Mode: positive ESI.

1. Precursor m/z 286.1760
**70-100%** 215.139 [C10H19N2O3+ (loss of C3H5NO)]
**30-70%** 169.097 [C8H13N2O2+] 141.102 [C7H13N2O+] 116.071 [C5H10NO2+]
**10-30%** 286.176 [C13H24N3O4+ (precursor)] 183.149 [C10H19N2O+] 173.092 [C7H13N2O3+] 143.118 [C7H15N2O+] 86.097 [C5H12N+]
**0-10%** 246.182 227.103 [C10H15N2O4+ (loss of C3H9N)] 211.144 [C11H19N2O2+ (loss of C2H5NO2)] 199.108 187.108 175.119 171.113 [C8H15N2O2+] 169.133 147.113 130.087 129.102 [C6H13N2O+] 118.086 84.081 [C5H10N+]
Assignment: Composition C13H24N3O4+; not identified further. Observed at 84 s.

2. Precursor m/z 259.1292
**70-100%** 259.129 [C11H19N2O5+ (precursor)]
**10-30%** 244.105 [C10H16N2O5+•] 184.084 [C8H12N2O3+•]
**0-10%** 241.118 [C11H17N2O4+ (loss of H2O)] 223.108 [C11H15N2O3+ (loss of 2 H2O)] 213.087 [C9H13N2O4+ (loss of C2H6O)] 212.950 212.079 [C9H12N2O4+•] 211.108 [C10H15N2O3+ (loss of CH4O2)] 199.108 [C9H15N2O3+ (loss of C2H4O2)] 185.092 [C8H13N2O3+ (loss of C3H6O2)] 170.081 [C8H12NO3+ (loss of C3H7NO2)] 163.087 [C9H11N2O+ (loss of C2H8O4)] 154.969 151.087 [C8H11N2O+] 129.102 [C6H13N2O+] 99.045 [C5H7O2+] 86.097 [C5H12N+] 84.081 [C5H10N+] 82.945 81.034 [C5H5O+] 80.948
Assignment: Ion C11H19N2O5+, likely [M+H]+ of C11H18N2O5; structure open. Observed at 53 s.
Ranked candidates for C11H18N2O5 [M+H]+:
aplysiapalythine C, CN=C1CC(O)(CO)CC(NCC(=O)O)=C1OC (0.29)
COC1=C(NC=C(O)CO)CC(O)(CO)CC1=N (in silico) (0.06)
other (0.65)

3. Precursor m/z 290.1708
**70-100%** 143.118 [C7H15N2O+]
**30-70%** 187.144 [C9H19N2O2+] 173.129 [C8H17N2O2+] 86.097 [C5H12N+]
**10-30%** 215.139 [C10H19N2O3+ (loss of C2H5NO2)] 201.123 [C9H17N2O3+ (loss of C3H7NO2)] 171.113 [C8H15N2O2+] 156.077 [C6H10N3O2+] 120.066 [C4H10NO3+] 75.056 [C2H7N2O+]
**0-10%** 290.175 272.161 [C12H22N3O4+ (loss of H2O)] 169.133 [C9H17N2O+] 129.102 128.107 120.080 110.072 [C5H8N3+] 102.055 101.071 [C4H9N2O+] 87.056 [C3H7N2O+] 84.081 84.045
Assignment: Ion C12H24N3O5+, likely [M+H]+ of C12H23N3O5; structure open. Observed at 86 s.

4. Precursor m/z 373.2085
**70-100%** 183.149 [C10H19N2O+] 86.097 [C5H12N+]
**30-70%** 211.144 [C11H19N2O2+] 147.113 [C6H15N2O2+] 129.103 [C6H13N2O+] 84.081 [C5H10N+]
**10-30%** 373.209 [C16H29N4O6+ (precursor)] 260.197 [C12H26N3O3+] 201.123 [C9H17N2O3+] 199.181 [C11H23N2O+] 185.092 [C8H13N2O3+] 173.129 [C8H17N2O2+] 157.097 [C7H13N2O2+] 155.082 [C7H11N2O2+] 130.086 [C6H12NO2+]
**0-10%** 261.108 [C10H17N2O6+] 203.103 [C8H15N2O4+] 173.092 [C7H13N2O3+] 169.134 [C9H17N2O+] 167.082 [C8H11N2O2+] 127.087 [C6H11N2O+] 84.045 [C4H6NO+]
Assignment: Ion C16H29N4O6+, likely [M+H]+ of C16H28N4O6; structure open. Observed at 73 s.

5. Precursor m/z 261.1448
**70-100%** 86.097 [C5H12N+]
**10-30%** 246.085 202.095 148.060 [C5H10NO4+]
**0-10%** 213.087 167.082 153.066 143.019 130.050 [C5H8NO3+] 129.102 [C6H13N2O+] 126.055 120.081 102.055 [C4H8NO2+] 100.112 84.081 [C5H10N+] 84.045 [C4H6NO+]
Assignment: Formula C11H20N2O5, ion [M+H]+. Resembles Leu-Glu (CC(C)CC(N)C(=O)NC(CCC(=O)O)C(=O)O) but not peak for peak; possibly an isomer. Could also be Isoleucylglutamate (CCC(C)C(N)C(=O)NC(CCC(=O)O)C(=O)O). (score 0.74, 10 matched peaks). Observed at 58 s.

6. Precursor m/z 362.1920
**70-100%** 187.144 [C9H19N2O2+]
**30-70%** 215.139 [C10H19N2O3+] 86.097 [C5H12N+]
**10-30%** 197.128 [C10H17N2O2+] 148.060 [C5H10NO4+] 120.066 [C4H10NO3+] 102.055 [C4H8NO2+] 101.071 [C4H9N2O+]
**0-10%** 326.171 [C15H24N3O5+ (loss of 2 H2O)] 261.145 [C11H21N2O5+] 243.134 [C11H19N2O4+] 231.098 225.123 143.118 [C7H15N2O+] 142.123 141.066 130.050 [C5H8NO3+] 129.102 129.066 87.100 84.081 84.045 [C4H6NO+]
Assignment: Ion C15H28N3O7+, likely [M+H]+ of C15H27N3O7; structure open. Class: Polypeptides. Observed at 95 s.
Ranked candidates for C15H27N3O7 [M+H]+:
Leu-Thr-Glu, CC(C)CC(N)C(=O)NC(C(=O)NC(CCC(=O)O)C(=O)O)C(C)O (0.12)
Ile-Thr-Glu, CCC(C)C(N)C(=O)NC(C(=O)NC(CCC(=O)O)C(=O)O)C(C)O (0.09)
other (0.79)

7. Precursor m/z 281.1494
**70-100%** 136.076 [C8H10NO+]
**30-70%** 281.151 [C14H21N2O4+ (precursor)] 182.081 [C9H12NO3+ (loss of C5H9NO)] 165.055 [C9H9O3+] 120.081 [C8H10N+] 86.097 [C5H12N+]
**10-30%** 263.139 [C14H19N2O3+ (loss of H2O)] 129.102 [C6H13N2O+] 123.079 84.081 [C5H10N+] 84.045 [C4H6NO+]
**0-10%** 263.103 245.129 [C14H17N2O2+ (loss of 2 H2O)] 235.144 [C13H19N2O2+ (loss of CH2O2)] 173.128 [C8H17N2O2+] 147.113 [C6H15N2O2+] 143.118 [C7H15N2O+] 130.087 [C6H12NO2+] 130.050 [C5H8NO3+] 119.049 [C8H7O+] 110.072 91.055 [C7H7+]
Assignment: Ion C14H21N2O4+, likely [M+H]+ of C14H20N2O4; structure open. Observed at 86 s.
Ranked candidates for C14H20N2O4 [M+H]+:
2-(5-aminopentanoylamino)-3-(4-hydroxyphenyl)propanoic acid, NCCCCC(=O)NC(Cc1ccc(O)cc1)C(=O)O (0.28)
Val-Tyr, CC(C)C(N)C(=O)NC(Cc1ccc(O)cc1)C(=O)O (0.05)
other (0.67)

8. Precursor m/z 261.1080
**70-100%** 261.108 [C10H17N2O6+ (precursor)]
**10-30%** 246.084 [C9H14N2O6+•] 202.095
**0-10%** 225.087 [C10H13N2O4+ (loss of 2 H2O)] 215.103 [C9H15N2O4+ (loss of CH2O2)] 213.087 [C9H13N2O4+ (loss of CH4O2)] 200.079 198.077 [C9H12NO4+ (loss of CH5NO2)] 198.063 197.055 [C8H9N2O4+ (loss of C2H8O2)] 168.065 [C8H10NO3+ (loss of C2H7NO3)] 167.081 [C8H11N2O2+ (loss of C2H6O4)] 166.050 [C8H8NO3+ (loss of C2H9NO3)] 154.073 154.050 [C7H8NO3+] 153.066 [C7H9N2O2+] 152.058 138.055 [C7H8NO2+] 126.055 [C6H8NO2+] 108.045 [C6H6NO+] 82.945 80.948
Assignment: Ion C10H17N2O6+, likely [M+H]+ of C10H16N2O6; structure open. Observed at 39 s.
Ranked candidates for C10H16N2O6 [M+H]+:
COC1=C(N)CC(O)(CO)C(O)C1=NCC(=O)O (in silico) (0.12)
COC1=C(N)C(O)C(O)(CO)CC1=NCC(=O)O (in silico) (0.07)
other (0.81)

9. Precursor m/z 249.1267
**70-100%** 150.058 [C5H12NO2S+ (loss of C5H9NO)]
**30-70%** 249.126 [C10H21N2O3S+ (precursor)]
**10-30%** 133.032 [C5H9O2S+] 104.053 [C4H10NS+]
**0-10%** 231.114 203.121 [C9H19N2OS+ (loss of CH2O2)] 201.124 [C9H17N2O3+ (loss of CH4S)] 187.123 156.077 155.118 [C8H15N2O+ (loss of C2H6O2S)] 130.050 116.071 110.072 102.055 [C4H8NO2+] 86.097 84.045
Assignment: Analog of Met-C4:0 (CCCC(=O)NC(CCSC)C(=O)O); mass difference +29.0265, +CH3N. That gives C10H20N2O3S ([M+H]+). The link is tentative. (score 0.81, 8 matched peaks). Observed at 93 s.

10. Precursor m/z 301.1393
**70-100%** 301.140 [C13H21N2O6+ (precursor)]
**10-30%** 213.087 [C9H13N2O4+ (loss of C4H8O2)] 84.081 [C5H10N+]
**0-10%** 286.116 [C12H18N2O6+•] 261.108 [C10H17N2O6+ (loss of C3H4)] 242.126 [C11H18N2O4+•] 225.086 [C10H13N2O4+ (loss of C3H8O2)] 207.076 [C10H11N2O3+ (loss of C3H10O3)] 198.062 188.112 187.108 [C8H15N2O3+] 167.082 [C8H11N2O2+] 165.066 [C8H9N2O2+] 156.077 154.074 [C7H10N2O2+•] 130.087 [C6H12NO2+] 129.102 [C6H13N2O+] 116.071 [C5H10NO2+] 110.072 102.055 [C4H8NO2+] 86.097 [C5H12N+] 84.045 [C4H6NO+]
Assignment: Tentative composition C13H21N2O6+. Observed at 78 s.

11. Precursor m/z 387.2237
**70-100%** 169.097 [C8H13N2O2+]
**30-70%** 387.225 [C17H31N4O6+ (precursor)] 199.108 [C9H15N2O3+] 197.129 [C10H17N2O2+] 187.108 [C8H15N2O3+] 183.149 [C10H19N2O+] 171.113 [C8H15N2O2+] 169.134 [C9H17N2O+] 141.102 [C7H13N2O+] 129.102 [C6H13N2O+] 86.097 [C5H12N+]
**10-30%** 298.176 [C14H24N3O4+ (loss of C3H7NO2)] 286.176 [C13H24N3O4+] 268.166 [C13H22N3O3+] 219.134 [C9H19N2O4+] 211.144 [C11H19N2O2+] 203.103 [C8H15N2O4+] 189.124 [C8H17N2O3+] 173.129 [C8H17N2O2+] 143.118 [C7H15N2O+] 84.081 [C5H10N+] 84.045 [C4H6NO+]
Assignment: Ion C17H31N4O6+, likely [M+H]+ of C17H30N4O6; structure open. Observed at 84 s.

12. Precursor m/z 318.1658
**70-100%** 86.097 [C5H12N+]
**30-70%** 185.165 [C10H21N2O+] 143.118 [C7H15N2O+]
**10-30%** 213.160 [C11H21N2O2+] 201.124 [C9H17N2O3+] 197.129 [C10H17N2O2+] 148.060 [C5H10NO4+] 84.045 [C4H6NO+]
**0-10%** 247.111 229.118 225.123 [C11H17N2O3+ (loss of C2H7NO3)] 219.134 215.139 [C10H19N2O3+] 183.113 171.113 [C8H15N2O2+] 169.097 [C8H13N2O2+] 141.102 [C7H13N2O+] 141.066 130.050 [C5H8NO3+] 129.102 102.055 [C4H8NO2+] 84.081
Assignment: Ion C13H24N3O6+, likely [M+H]+ of C13H23N3O6; structure open. Observed at 93 s.

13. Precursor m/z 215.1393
**70-100%** 116.071 [C5H10NO2+ (loss of C5H9NO)]
**30-70%** 215.139 [C10H19N2O3+ (precursor)]
**0-10%** 183.149 179.129 169.134 147.113 [C6H15N2O2+ (loss of C4H4O)] 130.087 [C6H12NO2+ (loss of C4H7NO)] 129.102 [C6H13N2O+ (loss of C4H6O2)] 86.097 [C5H12N+] 84.081 [C5H10N+]
Assignment: Ion C10H19N2O3+, likely [M+H]+ of C10H18N2O3; structure open. Class: Carboxylic acids and derivatives. Observed at 59 s.

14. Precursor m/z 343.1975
**70-100%** 155.082 [C7H11N2O2+]
**30-70%** 343.195 [C15H27N4O5+ (precursor)] 127.087 [C6H11N2O+]
**10-30%** 254.150 [C12H20N3O3+ (loss of C3H7NO2)] 230.114 [C9H16N3O4+] 226.155 [C11H20N3O2+] 187.108 [C8H15N2O3+] 129.102 [C6H13N2O+] 86.097 [C5H12N+] 84.081 [C5H10N+]
**0-10%** 244.129 [C10H18N3O4+ (loss of C5H9NO)] 228.135 [C10H18N3O3+] 226.119 [C10H16N3O3+] 213.087 [C9H13N2O4+] 189.124 [C8H17N2O3+] 183.113 169.133 [C9H17N2O+] 157.097 [C7H13N2O2+] 118.087 [C5H12NO2+] 116.071 [C5H10NO2+] 110.072 [C5H8N3+] 84.045 [C4H6NO+]
Assignment: Ion C15H27N4O5+, likely [M+H]+ of C15H26N4O5; structure open. Observed at 89 s.

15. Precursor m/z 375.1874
**70-100%** 86.097 [C5H12N+]
**30-70%** 200.139 [C9H18N3O2+] 143.118 [C7H15N2O+]
**10-30%** 287.124 [C12H19N2O6+ (loss of C3H8N2O)] 243.134 [C11H19N2O4+] 240.134 [C11H18N3O3+] 228.134 [C10H18N3O3+] 205.082 [C7H13N2O5+] 201.124 [C9H17N2O3+] 189.123 [C8H17N2O3+] 187.108 [C8H15N2O3+] 187.072 [C7H11N2O4+] 183.113 [C9H15N2O2+] 173.092 [C7H13N2O3+] 171.113 [C8H15N2O2+] 169.097 [C8H13N2O2+] 157.134 [C8H17N2O+] 155.118 [C8H15N2O+] 147.076 [C5H11N2O3+] 145.097 [C6H13N2O2+] 129.102 [C6H13N2O+] 84.045 [C4H6NO+]
Assignment: Ion C15H27N4O7+, likely [M+H]+ of C15H26N4O7; structure open. Observed at 92 s.

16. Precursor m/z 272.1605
**70-100%** 127.087 [C6H11N2O+]
**30-70%** 155.082 [C7H11N2O2+]
**10-30%** 272.160 [C12H22N3O4+ (precursor)] 215.139 [C10H19N2O3+ (loss of C2H3NO)] 129.102 [C6H13N2O+] 116.071 [C5H10NO2+] 86.097 [C5H12N+] 84.081 [C5H10N+]
**0-10%** 255.133 [C12H19N2O4+ (loss of NH3)] 254.149 226.155 175.119 173.092 [C7H13N2O3+ (loss of C5H9NO)] 147.113 143.118 140.034 130.086 130.050 128.071 110.072 87.045 84.045 [C4H6NO+]
Assignment: Composition C12H22N3O4+; not identified further. Class: Polypeptides. Observed at 83 s.

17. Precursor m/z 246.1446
**70-100%** 212.092 166.086 [C9H12NO2+ (loss of CH8N2O2)]
**30-70%** 229.118 [C10H17N2O4+ (loss of NH3)] 187.108 [C8H15N2O3+ (loss of C2H5NO)] 141.102 [C7H13N2O+] 87.056 [C3H7N2O+] 86.097 [C5H12N+]
**10-30%** 246.147 [C10H20N3O4+ (precursor)] 211.108 [C10H15N2O3+ (loss of H2O + NH3)] 200.139 [C9H18N3O2+ (loss of CH2O2)] 183.113 [C9H15N2O2+ (loss of CH5NO2)] 155.118 [C8H15N2O+ (loss of C2H5NO3)] 132.102 [C6H14NO2+] 113.108 [C6H13N2+] 110.024 [C5H4NO2+]
**0-10%** 228.135 [C10H18N3O3+ (loss of H2O)] 169.097 [C8H13N2O2+ (loss of C2H7NO2)] 129.102 [C6H13N2O+] 124.039 [C6H6NO2+] 98.024 [C4H4NO2+] 85.040 [C3H5N2O+] 84.081 [C5H10N+]
Assignment: Ion C10H20N3O4+, likely [M+H]+ of C10H19N3O4; structure open. Class: Carboxylic acids and derivatives. Observed at 95 s.
Ranked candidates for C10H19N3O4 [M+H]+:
Asparaginyl-Isoleucine, CCC(C)C(NC(=O)C(N)CC(N)=O)C(=O)O (0.18)
Asn-Leu, CC(C)CC(NC(=O)C(N)CC(N)=O)C(=O)O (0.04)
other (0.78)

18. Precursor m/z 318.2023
**70-100%** 86.097 [C5H12N+]
**30-70%** 185.165 [C10H21N2O+]
**10-30%** 213.160 [C11H21N2O2+] 157.134 [C8H17N2O+] 148.061 [C5H10NO4+] 143.118 [C7H15N2O+]
**0-10%** 247.109 219.134 201.123 [C9H17N2O3+] 201.087 197.129 [C10H17N2O2+] 185.129 [C9H17N2O2+] 173.092 [C7H13N2O3+] 171.113 [C8H15N2O2+] 155.082 153.102 141.102 130.050 [C5H8NO3+] 118.087 102.055 [C4H8NO2+] 84.081 84.045 [C4H6NO+]
Assignment: Ion C14H28N3O5+, likely [M+H]+ of C14H27N3O5; structure open. Observed at 80 s.

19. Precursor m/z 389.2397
**70-100%** 129.102 [C6H13N2O+]
**30-70%** 240.134 [C11H18N3O3+] 86.097 [C5H12N+]
**10-30%** 389.244 [C17H33N4O6+ (precursor)] 371.230 [C17H31N4O5+ (loss of H2O)] 222.124 201.087 [C8H13N2O4+] 84.081 [C5H10N+] 84.045 [C4H6NO+]
**0-10%** 276.167 260.197 [C12H26N3O3+] 258.144 [C11H20N3O4+] 215.139 [C10H19N2O3+] 197.129 [C10H17N2O2+] 196.145 [C10H18N3O+] 189.124 [C8H17N2O3+] 173.092 [C7H13N2O3+] 157.134 [C8H17N2O+] 148.061 [C5H10NO4+] 143.118 [C7H15N2O+] 130.050 [C5H8NO3+] 102.055 [C4H8NO2+]
Assignment: Ion C17H33N4O6+, likely [M+H]+ of C17H32N4O6; structure open. Observed at 75 s.
Ranked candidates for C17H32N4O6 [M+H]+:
Glu-Lys-Leu, CC(C)CC(NC(=O)C(CCCCN)NC(=O)C(N)CCC(=O)O)C(=O)O (0.15)
Glu-Lys-Ile, CCC(C)C(NC(=O)C(CCCCN)NC(=O)C(N)CCC(=O)O)C(=O)O (0.05)
other (0.80)

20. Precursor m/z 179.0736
**70-100%** 117.055 [C5H9O3+ (loss of C2H6S)]
**10-30%** 179.074 [C7H15O3S+ (precursor)] 137.998 99.045 [C5H7O2+ (loss of C2H8OS)] 82.945 80.948
**0-10%** 156.009 89.024 87.045 75.045 [C3H7O2+]
Assignment: [M]+ of C7H15O3S: (4-carboxy-3-hydroxybutyl)-dimethylsulfanium, C[S+](C)CCC(O)CC(=O)O, or an isomer much like it. Observed at 38 s.

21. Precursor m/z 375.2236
**70-100%** 143.118 [C7H15N2O+] 86.097 [C5H12N+]
**30-70%** 200.139 [C9H18N3O2+] 173.092 [C7H13N2O3+] 169.097 [C8H13N2O2+]
**10-30%** 375.223 [C16H31N4O6+ (precursor)] 240.134 [C11H18N3O3+] 205.082 [C7H13N2O5+] 201.123 [C9H17N2O3+] 189.123 [C8H17N2O3+] 187.108 [C8H15N2O3+] 187.072 [C7H11N2O4+] 171.113 [C8H15N2O2+] 159.113 [C7H15N2O2+] 157.134 [C8H17N2O+] 155.082 [C7H11N2O2+] 145.097 [C6H13N2O2+] 134.045 [C4H8NO4+] 118.086 [C5H12NO2+] 84.045 [C4H6NO+]
**0-10%** 191.103 [C7H15N2O4+] 183.113 [C9H15N2O2+]
Assignment: Ion C16H31N4O6+, likely [M+H]+ of C16H30N4O6; structure open. Observed at 96 s.

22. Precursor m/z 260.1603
**70-100%** 143.118 [C7H15N2O+] 86.097 [C5H12N+]
**30-70%** 242.150 [C11H20N3O3+ (loss of H2O)] 197.129 [C10H17N2O2+ (loss of CH5NO2)]
**10-30%** 243.134 [C11H19N2O4+ (loss of NH3)] 171.113 [C8H15N2O2+ (loss of C3H7NO2)] 157.134 [C8H17N2O+] 132.102 [C6H14NO2+] 129.102 [C6H13N2O+] 84.081 [C5H10N+] 84.045 [C4H6NO+] 83.061 [C4H7N2+]
**0-10%** 260.161 [C11H22N3O4+ (precursor)] 196.144 [C10H18N3O+ (loss of CH2O2 + H2O)] 185.129 147.113 [C6H15N2O2+] 130.086 [C6H12NO2+] 129.066 [C5H9N2O2+] 120.081 [C8H10N+] 110.071 101.071 75.056 [C2H7N2O+]
Assignment: Ion C11H22N3O4+, likely [M+H]+ of C11H21N3O4; structure open. Class: Carboxylic acids and derivatives. Observed at 90 s.

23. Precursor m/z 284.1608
**70-100%** 169.097 [C8H13N2O2+] 141.102 [C7H13N2O+]
**30-70%** 116.071 [C5H10NO2+]
**10-30%** 284.157 213.123 [C10H17N2O3+ (loss of C3H5NO)] 187.108 [C8H15N2O3+ (loss of C5H7NO)] 84.081 [C5H10N+]
**0-10%** 156.077 [C6H10N3O2+] 136.076 [C8H10NO+] 129.102 [C6H13N2O+] 120.081 110.072 [C5H8N3+] 86.097 [C5H12N+] 84.045 [C4H6NO+]
Assignment: Ion C13H22N3O4+, likely [M+H]+ of C13H21N3O4; structure open. Observed at 62 s.
Ranked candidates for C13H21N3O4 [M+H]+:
Ala-Pro-Pro, CC(N)C(=O)N1CCCC1C(=O)N1CCCC1C(=O)O (0.34)
Pro-Ala-Pro, CC(NC(=O)C1CCCN1)C(=O)N1CCCC1C(=O)O (0.06)
other (0.60)

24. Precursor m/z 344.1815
**70-100%** 245.113 [C10H17N2O5+ (loss of C5H9NO)]
**10-30%** 344.182 [C15H26N3O6+ (precursor)] 169.134 [C9H17N2O+] 129.102 [C6H13N2O+] 116.071 [C5H10NO2+] 86.097 [C5H12N+] 84.081 [C5H10N+]
**0-10%** 255.153 229.118 [C10H17N2O4+] 227.102 209.092 201.123 [C9H17N2O3+] 197.129 [C10H17N2O2+] 183.149 [C10H19N2O+] 181.097 156.086 155.081 [C7H11N2O2+] 148.060 [C5H10NO4+] 118.087 110.072 102.055 [C4H8NO2+] 84.045 [C4H6NO+]
Assignment: Ion C15H26N3O6+, likely [M+H]+ of C15H25N3O6; structure open. Observed at 69 s.
Ranked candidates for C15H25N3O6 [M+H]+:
Val-Glu-Pro, CC(C)C(N)C(=O)NC(CCC(=O)O)C(=O)N1CCCC1C(=O)O (0.26)
other (0.74)

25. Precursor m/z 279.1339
**70-100%** 279.136 [C14H19N2O4+ (precursor)]
**10-30%** 136.076 [C8H10NO+] 129.102 [C6H13N2O+] 116.071 [C5H10NO2+] 86.097 [C5H12N+] 84.081 [C5H10N+]
**0-10%** 261.124 [C14H17N2O3+ (loss of H2O)] 251.080 233.129 [C13H17N2O2+ (loss of CH2O2)] 233.069 [C12H11NO4+•] 219.057 215.139 187.108 [C8H15N2O3+ (loss of C6H4O)] 182.081 [C9H12NO3+ (loss of C5H7NO)] 163.028 [C8H5NO3+•] 149.023 [C8H5O3+] 147.113 [C6H15N2O2+] 143.118 [C7H15N2O+] 141.102 [C7H13N2O+] 130.086 [C6H12NO2+] 110.072 84.045 [C4H6NO+]
Assignment: Ion C14H19N2O4+, likely [M+H]+ of C14H18N2O4; structure open. Observed at 89 s.

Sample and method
Species named by the depositors: Lingulodinium
MS platform: Q Exactive
Sample metadata: setting: coastal pier, red tide bloom; material: seawater dissolved organic matter (PPL extracted); method: positive mode
Title: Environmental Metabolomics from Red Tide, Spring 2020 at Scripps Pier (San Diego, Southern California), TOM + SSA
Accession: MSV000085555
